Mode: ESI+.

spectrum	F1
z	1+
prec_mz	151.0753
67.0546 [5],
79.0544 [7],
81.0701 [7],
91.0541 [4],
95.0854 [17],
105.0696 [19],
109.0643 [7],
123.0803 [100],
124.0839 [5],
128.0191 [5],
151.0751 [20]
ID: Composition C9H11O2+; not identified further. RT = 186 s.
Assigned peaks: 67.0546: C5H7+ (loss of C4H4O2); 79.0544: C6H7+ (loss of C3H4O2); 81.0701: C6H9+ (loss of C3H2O2); 95.0854: C7H11+ (loss of C2O2); 105.0696: C8H9+ (loss of CH2O2); 109.0643: C7H9O+ (loss of C2H2O); 123.0803: C8H11O+ (loss of CO); 151.0751: C9H11O2+ precursor

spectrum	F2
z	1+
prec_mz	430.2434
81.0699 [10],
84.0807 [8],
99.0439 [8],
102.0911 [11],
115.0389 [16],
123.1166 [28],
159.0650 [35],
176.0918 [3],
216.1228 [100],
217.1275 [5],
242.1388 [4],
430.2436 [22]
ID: Composition C21H36NO8+; not identified further. Likely class: Carboxylic acids and derivatives. RT = 187 s.
Assigned peaks: 81.0699: C6H9+; 84.0807: C5H10N+; 99.0439: C5H7O2+; 102.0911: C5H12NO+; 115.0389: C5H7O3+; 123.1166: C9H15+; 159.0650: C7H11O4+; 216.1228: C10H18NO4+; 430.2436: C21H36NO8+ precursor

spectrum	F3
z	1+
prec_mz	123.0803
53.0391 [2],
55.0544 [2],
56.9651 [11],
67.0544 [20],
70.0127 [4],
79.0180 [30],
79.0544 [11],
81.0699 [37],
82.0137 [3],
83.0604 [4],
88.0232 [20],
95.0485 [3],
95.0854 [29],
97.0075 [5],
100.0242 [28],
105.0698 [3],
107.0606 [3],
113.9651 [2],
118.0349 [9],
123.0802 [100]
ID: C8H11O+; most likely C8H10O as [M+H]+. No structure assigned. RT = 188 s.
Assigned peaks: 53.0391: C4H5+ (loss of C4H6O); 55.0544: C4H7+ (loss of C4H4O); 67.0544: C5H7+ (loss of C3H4O); 79.0180: C5H3O+ (loss of C3H8); 79.0544: C6H7+ (loss of C2H4O); 81.0699: C6H9+ (loss of C2H2O); 95.0485: C6H7O+ (loss of C2H4); 95.0854: C7H11+ (loss of CO); 105.0698: C8H9+ (loss of H2O); 123.0802: C8H11O+ precursor
Candidates for C8H10O [M+H]+, with the chance of each: 6% 4-Ethylphenol, CCc1ccc(O)cc1; 5% 1-Phenylethanol, CC(O)c1ccccc1; 4% 2-Methylbenzyl alcohol, Cc1ccccc1CO; 3% 2,6-Xylenol, Cc1cccc(C)c1O; 82% something else

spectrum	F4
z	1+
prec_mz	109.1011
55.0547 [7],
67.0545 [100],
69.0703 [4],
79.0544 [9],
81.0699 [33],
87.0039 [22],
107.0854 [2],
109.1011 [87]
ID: Composition C8H13+; not identified further. RT = 192 s.
Assigned peaks: 55.0547: C4H7+ (loss of C4H6); 67.0545: C5H7+ (loss of C3H6); 69.0703: C5H9+ (loss of C3H4); 79.0544: C6H7+ (loss of C2H6); 81.0699: C6H9+ (loss of C2H4); 109.1011: C8H13+ precursor

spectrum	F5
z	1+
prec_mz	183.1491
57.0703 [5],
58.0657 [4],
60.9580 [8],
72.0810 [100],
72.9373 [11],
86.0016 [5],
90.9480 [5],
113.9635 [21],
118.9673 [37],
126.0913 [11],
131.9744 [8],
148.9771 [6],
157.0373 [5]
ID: Composition C10H19N2O+; not identified further. RT = 204 s.
Assigned peaks: 57.0703: C4H9+ (loss of C6H10N2O); 58.0657: C3H8N+ (loss of C7H11NO); 72.0810: C4H10N+ (loss of C6H9NO); 126.0913: C7H12NO+ (loss of C3H7N)

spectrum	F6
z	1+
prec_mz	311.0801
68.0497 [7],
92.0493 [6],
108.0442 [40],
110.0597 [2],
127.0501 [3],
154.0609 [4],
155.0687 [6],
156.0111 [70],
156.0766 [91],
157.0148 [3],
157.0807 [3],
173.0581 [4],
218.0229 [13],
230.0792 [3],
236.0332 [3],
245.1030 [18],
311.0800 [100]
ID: Level 2: Sulfadimethoxine | C12H14N4O4S | [M+H]+ | COc1cc(NS(=O)(=O)c2ccc(N)cc2)nc(OC)n1 Ambiguous: Sulfadoxine (COc1ncnc(NS(=O)(=O)c2ccc(N)cc2)c1OC) fits too. Compound class: Benzenoids / Benzene and substituted derivatives. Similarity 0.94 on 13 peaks. RT = 218 s.
Assigned peaks: 92.0493: C6H6N+; 108.0442: C6H6NO+; 110.0597: C6H8NO+; 127.0501: C5H7N2O2+ (loss of C7H8N2O2S); 154.0609: C6H8N3O2+ (loss of C6H7NO2S); 156.0111: C6H6NO2S+ (loss of C6H9N3O2); 156.0766: C6H10N3O2+ (loss of C6H5NO2S); 218.0229: C6H8N3O4S+ (loss of C6H7N); 245.1030: C12H13N4O2+ (loss of H2O2S); 311.0800: C12H15N4O4S+ precursor

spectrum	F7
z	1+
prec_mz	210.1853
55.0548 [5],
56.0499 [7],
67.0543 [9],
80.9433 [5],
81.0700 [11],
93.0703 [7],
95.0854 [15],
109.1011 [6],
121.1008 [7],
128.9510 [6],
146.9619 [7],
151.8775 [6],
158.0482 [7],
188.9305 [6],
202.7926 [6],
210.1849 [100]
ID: Composition C13H24NO+; not identified further. RT = 219 s.
Assigned peaks: 55.0548: C4H7+ (loss of C9H17NO); 56.0499: C3H6N+ (loss of C10H18O); 67.0543: C5H7+ (loss of C8H17NO); 81.0700: C6H9+ (loss of C7H15NO); 93.0703: C7H9+ (loss of C6H15NO); 95.0854: C7H11+ (loss of C6H13NO); 109.1011: C8H13+ (loss of C5H11NO); 121.1008: C9H13+ (loss of C4H11NO); 210.1849: C13H24NO+ precursor
Candidates for C13H23NO [M+H]+, with the chance of each: 12% N-prop-2-ynyldecanamide, C#CCNC(=O)CCCCCCCCC; 88% something else

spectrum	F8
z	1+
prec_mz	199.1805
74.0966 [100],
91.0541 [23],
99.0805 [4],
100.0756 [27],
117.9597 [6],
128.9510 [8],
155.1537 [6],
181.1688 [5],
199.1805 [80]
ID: C11H23N2O+; most likely C11H22N2O as [M+H]+. No structure assigned. Likely class: Organic carbonic acids and derivatives. RT = 224 s.
Assigned peaks: 74.0966: C4H12N+ (loss of C7H11NO); 91.0541: C7H7+ (loss of C4H16N2O); 99.0805: C6H11O+ (loss of C5H12N2); 100.0756: C5H10NO+ (loss of C6H13N); 155.1537: C9H19N2+ (loss of C2H4O); 181.1688: C11H21N2+ (loss of H2O); 199.1805: C11H23N2O+ precursor
Candidates for C11H22N2O [M+H]+, with the chance of each: 20% 3-cyclohexyl-1,1-diethylurea, CCN(CC)C(=O)NC1CCCCC1; 80% something else

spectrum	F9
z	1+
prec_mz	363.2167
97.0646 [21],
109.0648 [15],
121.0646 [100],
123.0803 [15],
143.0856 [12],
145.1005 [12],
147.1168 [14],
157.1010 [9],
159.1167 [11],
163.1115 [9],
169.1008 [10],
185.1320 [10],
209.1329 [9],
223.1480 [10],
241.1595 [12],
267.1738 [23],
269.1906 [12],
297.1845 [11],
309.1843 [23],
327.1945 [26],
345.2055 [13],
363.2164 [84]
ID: C21H30O5, seen as [M+H]+. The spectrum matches Hydrocortisone, CC12CCC(=O)C=C1CCC1C2C(O)CC2(C)C1CCC2(O)C(=O)CO (MSI level 2). Class: Lipids and lipid-like molecules / Steroids and steroid derivatives. RT = 230 s.
Assigned peaks: 97.0646: C6H9O+; 109.0648: C7H9O+; 121.0646: C8H9O+; 123.0803: C8H11O+; 143.0856: C11H11+; 145.1005: C11H13+; 147.1168: C11H15+; 157.1010: C12H13+; 159.1167: C12H15+; 163.1115: C11H15O+; 169.1008: C13H13+ (loss of C8H18O5); 185.1320: C14H17+ (loss of C7H14O5); 267.1738: C19H23O+ (loss of C2H8O4); 269.1906: C19H25O+ (loss of C2H6O4); 297.1845: C20H25O2+ (loss of CH6O3); 309.1843: C21H25O2+ (loss of 3 H2O); 327.1945: C21H27O3+ (loss of 2 H2O); 345.2055: C21H29O4+ (loss of H2O); 363.2164: C21H31O5+ precursor

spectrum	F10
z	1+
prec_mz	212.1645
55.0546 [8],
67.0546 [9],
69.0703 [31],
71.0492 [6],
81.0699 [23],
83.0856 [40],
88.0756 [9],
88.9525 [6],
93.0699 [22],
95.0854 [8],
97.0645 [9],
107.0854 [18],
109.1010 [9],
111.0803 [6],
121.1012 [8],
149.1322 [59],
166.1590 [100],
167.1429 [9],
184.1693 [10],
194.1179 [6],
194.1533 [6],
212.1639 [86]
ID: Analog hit: Dodecanedioic acid | O=C(O)CCCCCCCCCCC(=O)O | [M+H-H2O]+ | delta -0.9840 | +HN -O. Ion formula C12H22NO2+. The formula is firmer than the structure. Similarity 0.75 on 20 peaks. RT = 236 s.
Assigned peaks: 55.0546: C4H7+ (loss of C8H15NO2); 67.0546: C5H7+ (loss of C7H15NO2); 69.0703: C5H9+ (loss of C7H13NO2); 71.0492: C4H7O+ (loss of C8H15NO); 81.0699: C6H9+ (loss of C6H13NO2); 83.0856: C6H11+ (loss of C6H11NO2); 88.0756: C4H10NO+ (loss of C8H12O); 93.0699: C7H9+ (loss of C5H13NO2); 95.0854: C7H11+ (loss of C5H11NO2); 97.0645: C6H9O+ (loss of C6H13NO); 107.0854: C8H11+ (loss of C4H11NO2); 109.1010: C8H13+ (loss of C4H9NO2); 111.0803: C7H11O+ (loss of C5H11NO); 121.1012: C9H13+ (loss of C3H9NO2); 149.1322: C11H17+ (loss of CH5NO2); 166.1590: C11H20N+ (loss of CH2O2); 167.1429: C11H19O+ (loss of CH3NO); 212.1639: C12H22NO2+ precursor

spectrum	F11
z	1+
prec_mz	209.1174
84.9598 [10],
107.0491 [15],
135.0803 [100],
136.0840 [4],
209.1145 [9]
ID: Composition C12H17O3+; not identified further. RT = 238 s.
Assigned peaks: 107.0491: C7H7O+ (loss of C5H10O2); 135.0803: C9H11O+ (loss of C3H6O2)

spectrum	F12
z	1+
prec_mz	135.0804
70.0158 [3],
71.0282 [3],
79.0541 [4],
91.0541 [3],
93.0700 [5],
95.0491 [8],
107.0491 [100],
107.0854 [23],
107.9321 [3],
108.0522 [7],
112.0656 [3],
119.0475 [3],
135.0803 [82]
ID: Composition C9H11O+; not identified further. RT = 239 s.
Assigned peaks: 79.0541: C6H7+ (loss of C3H4O); 93.0700: C7H9+ (loss of C2H2O); 95.0491: C6H7O+ (loss of C3H4); 107.0491: C7H7O+ (loss of C2H4); 107.0854: C8H11+ (loss of CO); 135.0803: C9H11O+ precursor

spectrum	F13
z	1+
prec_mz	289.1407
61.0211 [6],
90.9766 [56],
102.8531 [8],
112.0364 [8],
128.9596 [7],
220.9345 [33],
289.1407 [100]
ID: No confident match or formula. RT = 243 s

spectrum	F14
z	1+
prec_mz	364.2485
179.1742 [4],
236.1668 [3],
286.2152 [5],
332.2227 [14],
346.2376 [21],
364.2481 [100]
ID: Composition C21H34NO4+; not identified further. RT = 246 s.
Assigned peaks: 286.2152: C19H28NO+ (loss of C2H6O3); 332.2227: C20H30NO3+ (loss of CH4O); 346.2376: C21H32NO3+ (loss of H2O); 364.2481: C21H34NO4+ precursor
Candidates for C21H33NO4 [M+H]+, with the chance of each: 7% Cardiopetalidine, CCN1CC2(C)CCC(O)C34C5CC6CCC(O)(C5C6O)C(O)(CC23)C14; 4% CC#CCC(C)C(O)C=CC1CCC(=O)N1CCCCCCC(=O)OC; 3% CCCCCC(O)C=CC1CCCC(=O)N1CC#CCCCC(=O)OC; 86% something else

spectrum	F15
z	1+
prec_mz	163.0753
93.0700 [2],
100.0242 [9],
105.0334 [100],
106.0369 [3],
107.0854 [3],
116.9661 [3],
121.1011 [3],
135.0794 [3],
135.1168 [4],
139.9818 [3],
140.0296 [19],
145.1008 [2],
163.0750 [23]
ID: Composition C10H11O2+; not identified further. RT = 250 s.
Assigned peaks: 105.0334: C7H5O+ (loss of C3H6O); 163.0750: C10H11O2+ precursor
Candidates, with the chance of each: 5% 3-hydroxypropyl benzoate, O=C(OCCCO)c1ccccc1 as [M+H-H2O]+; 5% Benzoylacetone, CC(=O)CC(=O)c1ccccc1 as [M+H]+; 4% Allyl benzoate, C=CCOC(=O)c1ccccc1 as [M+H]+; 86% something else

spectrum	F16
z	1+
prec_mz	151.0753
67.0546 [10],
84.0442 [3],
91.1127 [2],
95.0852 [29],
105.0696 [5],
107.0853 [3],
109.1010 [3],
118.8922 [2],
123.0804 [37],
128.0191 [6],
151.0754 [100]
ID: Composition C9H11O2+; not identified further. RT = 256 s.
Assigned peaks: 67.0546: C5H7+ (loss of C4H4O2); 95.0852: C7H11+ (loss of C2O2); 105.0696: C8H9+ (loss of CH2O2); 107.0853: C8H11+ (loss of CO2); 123.0804: C8H11O+ (loss of CO); 151.0754: C9H11O2+ precursor

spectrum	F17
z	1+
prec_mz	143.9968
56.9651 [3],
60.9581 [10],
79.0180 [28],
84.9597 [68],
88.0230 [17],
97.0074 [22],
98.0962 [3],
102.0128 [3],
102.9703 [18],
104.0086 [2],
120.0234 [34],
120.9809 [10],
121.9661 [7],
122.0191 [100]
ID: Unknown. RT = 256 s

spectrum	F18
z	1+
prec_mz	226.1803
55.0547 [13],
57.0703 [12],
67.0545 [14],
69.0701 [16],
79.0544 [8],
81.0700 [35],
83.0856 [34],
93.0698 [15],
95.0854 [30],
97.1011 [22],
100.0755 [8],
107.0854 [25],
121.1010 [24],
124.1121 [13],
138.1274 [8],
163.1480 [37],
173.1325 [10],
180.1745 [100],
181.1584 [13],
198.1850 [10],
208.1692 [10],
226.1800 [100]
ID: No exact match. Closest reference: FA 13:1;O2 ([M+H-H2O]+ 227.1642), shifted by -0.9840 (+HN -O). That gives C13H24NO2+. Suggests O replaced by NH (such as acid to amide). The formula is firmer than the structure. RT = 258 s.
Assigned peaks: 55.0547: C4H7+ (loss of C9H17NO2); 57.0703: C4H9+ (loss of C9H15NO2); 67.0545: C5H7+ (loss of C8H17NO2); 69.0701: C5H9+ (loss of C8H15NO2); 79.0544: C6H7+ (loss of C7H17NO2); 81.0700: C6H9+ (loss of C7H15NO2); 83.0856: C6H11+ (loss of C7H13NO2); 93.0698: C7H9+ (loss of C6H15NO2); 95.0854: C7H11+ (loss of C6H13NO2); 97.1011: C7H13+ (loss of C6H11NO2); 100.0755: C5H10NO+ (loss of C8H14O); 107.0854: C8H11+ (loss of C5H13NO2); 121.1010: C9H13+ (loss of C4H11NO2); 124.1121: C8H14N+ (loss of C5H10O2); 138.1274: C9H16N+ (loss of C4H8O2); 163.1480: C12H19+ (loss of CH5NO2); 180.1745: C12H22N+ (loss of CH2O2); 181.1584: C12H21O+ (loss of CH3NO); 226.1800: C13H24NO2+ precursor

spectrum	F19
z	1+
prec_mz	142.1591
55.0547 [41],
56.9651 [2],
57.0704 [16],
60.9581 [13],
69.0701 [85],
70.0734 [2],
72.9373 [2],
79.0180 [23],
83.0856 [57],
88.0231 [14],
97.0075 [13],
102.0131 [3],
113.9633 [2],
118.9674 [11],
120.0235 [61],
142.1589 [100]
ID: Composition C9H20N+; not identified further. RT = 262 s.
Assigned peaks: 55.0547: C4H7+ (loss of C5H13N); 57.0704: C4H9+ (loss of C5H11N); 69.0701: C5H9+ (loss of C4H11N); 83.0856: C6H11+ (loss of C3H9N); 142.1589: C9H20N+ precursor

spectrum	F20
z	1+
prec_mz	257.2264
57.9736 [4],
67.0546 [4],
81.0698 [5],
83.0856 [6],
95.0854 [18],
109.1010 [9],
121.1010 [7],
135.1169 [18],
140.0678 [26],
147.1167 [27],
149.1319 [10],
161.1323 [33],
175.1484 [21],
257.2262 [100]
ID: Composition C19H29+; not identified further. RT = 268 s.
Assigned peaks: 67.0546: C5H7+ (loss of C14H22); 81.0698: C6H9+ (loss of C13H20); 83.0856: C6H11+ (loss of C13H18); 95.0854: C7H11+ (loss of C12H18); 109.1010: C8H13+ (loss of C11H16); 121.1010: C9H13+ (loss of C10H16); 135.1169: C10H15+ (loss of C9H14); 147.1167: C11H15+ (loss of C8H14); 149.1319: C11H17+ (loss of C8H12); 161.1323: C12H17+ (loss of C7H12); 175.1484: C13H19+ (loss of C6H10); 257.2262: C19H29+ precursor
Candidates, with the chance of each: 16% Androstane-3,17-diol, CC12CCC3C(CCC4CC(O)CCC43C)C1CCC2O as [M+H-2H2O]+; 9% CC12CCCC1C1CC=C3CC(O)CCC3(C)C1CC2 as [M+H-H2O]+; 9% CC12CCCC=C1CCC1C2CCC2(C)C(O)CCC12 as [M+H-H2O]+; 66% something else

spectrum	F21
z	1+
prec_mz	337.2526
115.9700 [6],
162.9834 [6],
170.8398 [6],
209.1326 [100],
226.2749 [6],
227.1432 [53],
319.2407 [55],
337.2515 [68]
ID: Tentative composition C24H33O+. RT = 268 s.
Assigned peaks: 209.1326: C16H17+ (loss of C8H16O); 227.1432: C16H19O+ (loss of C8H14); 319.2407: C24H31+ (loss of H2O); 337.2515: C24H33O+ precursor

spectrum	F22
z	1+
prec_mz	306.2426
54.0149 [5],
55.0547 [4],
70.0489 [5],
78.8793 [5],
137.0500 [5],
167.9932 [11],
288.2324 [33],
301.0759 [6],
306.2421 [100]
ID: Composition C19H32NO2+; not identified further. RT = 270 s.
Assigned peaks: 55.0547: C4H7+; 288.2324: C19H30NO+ (loss of H2O); 306.2421: C19H32NO2+ precursor

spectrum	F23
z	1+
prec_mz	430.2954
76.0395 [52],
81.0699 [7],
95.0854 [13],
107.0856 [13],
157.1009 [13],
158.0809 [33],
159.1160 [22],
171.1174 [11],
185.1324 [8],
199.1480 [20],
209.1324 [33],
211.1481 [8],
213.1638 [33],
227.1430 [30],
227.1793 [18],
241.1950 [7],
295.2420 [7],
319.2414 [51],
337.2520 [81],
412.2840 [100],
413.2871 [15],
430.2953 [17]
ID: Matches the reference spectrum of glycocholic acid. Formula C26H43NO6, ion [M+H-2H2O]+, structure CC(CCC(=O)NCC(=O)O)C1CCC2C3C(O)CC4CC(O)CCC4(C)C3CC(O)C12C. RT = 270 s.
Assigned peaks: 76.0395: C2H6NO2+; 81.0699: C6H9+; 95.0854: C7H11+; 107.0856: C8H11+; 157.1009: C12H13+; 158.0809: C7H12NO3+ (*C(C)CCC(=O)NCC(=O)O); 159.1160: C12H15+; 171.1174: C13H15+; 185.1324: C14H17+; 199.1480: C15H19+; 209.1324: C16H17+; 211.1481: C16H19+; 213.1638: C16H21+; 227.1430: C16H19O+; 227.1793: C17H23+; 241.1950: C18H25+ (loss of C8H15NO4); 295.2420: C22H31+ (loss of C4H9NO4); 319.2414: C24H31+ (loss of C2H9NO4); 337.2520: C24H33O+ (loss of C2H7NO3); 412.2840: C26H38NO3+ (loss of H2O); 430.2953: C26H40NO4+ precursor

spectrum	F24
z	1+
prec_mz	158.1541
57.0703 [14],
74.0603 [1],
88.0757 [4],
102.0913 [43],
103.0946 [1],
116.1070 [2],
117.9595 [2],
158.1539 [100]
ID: C9H20NO+; most likely C9H19NO as [M+H]+. No structure assigned. RT = 275 s.
Assigned peaks: 57.0703: C4H9+ (loss of C5H11NO); 88.0757: C4H10NO+ (loss of C5H10); 102.0913: C5H12NO+ (loss of C4H8); 116.1070: C6H14NO+ (loss of C3H6); 158.1539: C9H20NO+ precursor

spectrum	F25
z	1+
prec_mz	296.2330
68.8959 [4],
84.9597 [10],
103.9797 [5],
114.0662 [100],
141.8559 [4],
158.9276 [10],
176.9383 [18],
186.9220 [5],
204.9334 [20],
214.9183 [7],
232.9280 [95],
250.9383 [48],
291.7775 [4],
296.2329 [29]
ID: Not annotated. RT = 277 s

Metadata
Organism: Homo sapiens
MS platform: Q Exactive
Time: Visit2
Extract: methanol-water (4:1)
Sampling clock time: 11:15
Method: C18 positive mode Q Exactive
Clinical group: sleep deprivation
Material: blood plasma
Study: ONR Primary - Human-Plasma
